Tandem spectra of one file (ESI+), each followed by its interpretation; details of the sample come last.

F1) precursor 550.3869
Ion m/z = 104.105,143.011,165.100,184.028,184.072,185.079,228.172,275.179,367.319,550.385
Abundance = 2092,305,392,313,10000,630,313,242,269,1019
ann = -,-,-,-,C5H15NO4P+,-,-,-,-,precursor
Call: [M+H]+ of LPC 20:1, C28H56NO7P. Retention time: 449 s.

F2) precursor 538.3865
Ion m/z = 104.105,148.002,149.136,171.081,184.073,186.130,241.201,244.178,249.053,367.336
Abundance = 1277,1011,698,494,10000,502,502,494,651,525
ann = -,-,-,-,C5H15NO4P+,-,-,-,-,-
Call: lysophosphatidylcholine; LPC 19:0; C27H56NO7P; [M+H]+. Retention time: 458 s.

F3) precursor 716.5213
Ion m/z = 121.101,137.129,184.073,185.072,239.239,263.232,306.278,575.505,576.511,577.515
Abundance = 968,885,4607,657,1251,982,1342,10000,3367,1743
ann = C9H13+,-,C5H15NO4P+,-,-,-,C20H36NO+,-,-,C37H69O4+
Call: Composition C39H75NO8P+; not identified further. Likely class: Glycerophospholipids. Retention time: 483 s.

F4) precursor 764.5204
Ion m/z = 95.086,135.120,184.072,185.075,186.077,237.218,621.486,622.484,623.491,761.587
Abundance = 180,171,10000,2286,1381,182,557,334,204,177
ann = -,-,C5H15NO4P+,-,-,-,-,-,-,-
Call: Composition C43H75NO8P+; not identified further. Likely class: Glycerophospholipids. Retention time: 514 s.

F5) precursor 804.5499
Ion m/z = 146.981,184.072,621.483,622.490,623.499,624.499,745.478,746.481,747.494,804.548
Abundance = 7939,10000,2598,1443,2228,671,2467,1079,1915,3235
ann = C2H5NaO4P+,-,-,C35H70NNaO4P+,-,-,C41H71NaO8P+ (C3H9N lost),-,-,precursor
Call: Composition C44H80NNaO8P+; not identified further. Likely class: Glycerophospholipids. Retention time: 521 s.

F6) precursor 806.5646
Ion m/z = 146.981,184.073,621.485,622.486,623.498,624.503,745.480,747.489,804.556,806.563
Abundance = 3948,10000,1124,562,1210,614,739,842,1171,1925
ann = -,C5H15NO4P+,-,-,-,-,-,-,-,precursor
Call: Likely formula C46H80NO8P ([M+H]+, ion C46H81NO8P+). Likely class: Glycerophospholipids. Retention time: 527 s.

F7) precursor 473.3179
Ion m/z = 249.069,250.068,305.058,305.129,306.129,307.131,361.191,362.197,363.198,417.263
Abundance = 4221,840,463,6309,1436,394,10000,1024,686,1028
ann = -,-,-,C17H22O3P+,-,-,C21H30O3P+,-,-,-
Call: Likely formula C29H45O3P ([M+H]+, ion C29H46O3P+). Likely class: Benzene and substituted derivatives. Retention time: 568 s.
Possible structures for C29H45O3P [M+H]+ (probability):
- 0.25 CC(C)(C)c1ccc(OP(C)(=O)Oc2ccc(C(C)(C)C)cc2C(C)(C)C)c(C(C)(C)C)c1
- 0.14 bis(2,4-ditert-butylphenyl) methyl phosphite, COP(Oc1ccc(C(C)(C)C)cc1C(C)(C)C)Oc1ccc(C(C)(C)C)cc1C(C)(C)C
- 0.11 Cc1cc(C(C)(C)C)c(OP(O)Oc2ccc(C(C)(C)C)cc2C(C)(C)C)c(C(C)(C)C)c1
- 0.50 not listed

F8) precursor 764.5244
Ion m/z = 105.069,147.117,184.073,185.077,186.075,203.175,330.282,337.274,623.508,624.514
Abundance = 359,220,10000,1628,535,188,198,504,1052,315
ann = -,-,C5H15NO4P+,-,-,-,-,C21H37O3+,-,-
Call: Composition C43H75NO8P+; not identified further. Retention time: 568 s.

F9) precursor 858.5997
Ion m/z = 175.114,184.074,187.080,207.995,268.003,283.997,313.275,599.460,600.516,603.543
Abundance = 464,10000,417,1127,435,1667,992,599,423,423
ann = -,-,-,-,-,-,-,C31H68O8P+,-,C36H76O4P+
Call: [M+H]+ of PC 42:8, C50H84NO8P (rule-based lipid annotation). Sum composition; the individual chains are not resolved. Retention time: 576 s.

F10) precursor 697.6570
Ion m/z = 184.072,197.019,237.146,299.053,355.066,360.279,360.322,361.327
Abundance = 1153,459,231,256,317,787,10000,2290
ann = -,-,-,-,-,-,C22H43NNaO+,-
Call: Composition C44H86N2NaO2+; not identified further. Retention time: 580 s.

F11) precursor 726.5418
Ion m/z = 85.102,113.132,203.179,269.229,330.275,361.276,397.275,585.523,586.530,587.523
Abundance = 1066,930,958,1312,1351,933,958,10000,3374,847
ann = C6H13+,C8H17+,C15H23+,-,-,-,-,C39H69O3+,C35H73NO3P+,-
Call: Composition C41H77NO7P+; not identified further. Likely class: Glycerophospholipids. Retention time: 584 s.

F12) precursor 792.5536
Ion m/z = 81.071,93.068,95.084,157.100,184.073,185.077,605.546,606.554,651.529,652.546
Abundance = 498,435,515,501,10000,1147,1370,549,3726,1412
ann = -,-,-,C12H13+,C5H15NO4P+,-,C39H73O4+,-,-,-
Call: Composition C45H79NO8P+; not identified further. Likely class: Glycerophospholipids. Retention time: 602 s.

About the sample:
Organism: Mus musculus
MS platform: maXis
This injection: method: C18 reverse phase, ESI positive, maXis Impact HD; extract: methanol-water (7:3); background: antibiotic treated (ampicillin, vancomycin, neomycin, metronidazole); treatment: vehicle gavage; health: healthy; material: gall bladder
Dataset: Antibiotic Mice All Tissue
Repository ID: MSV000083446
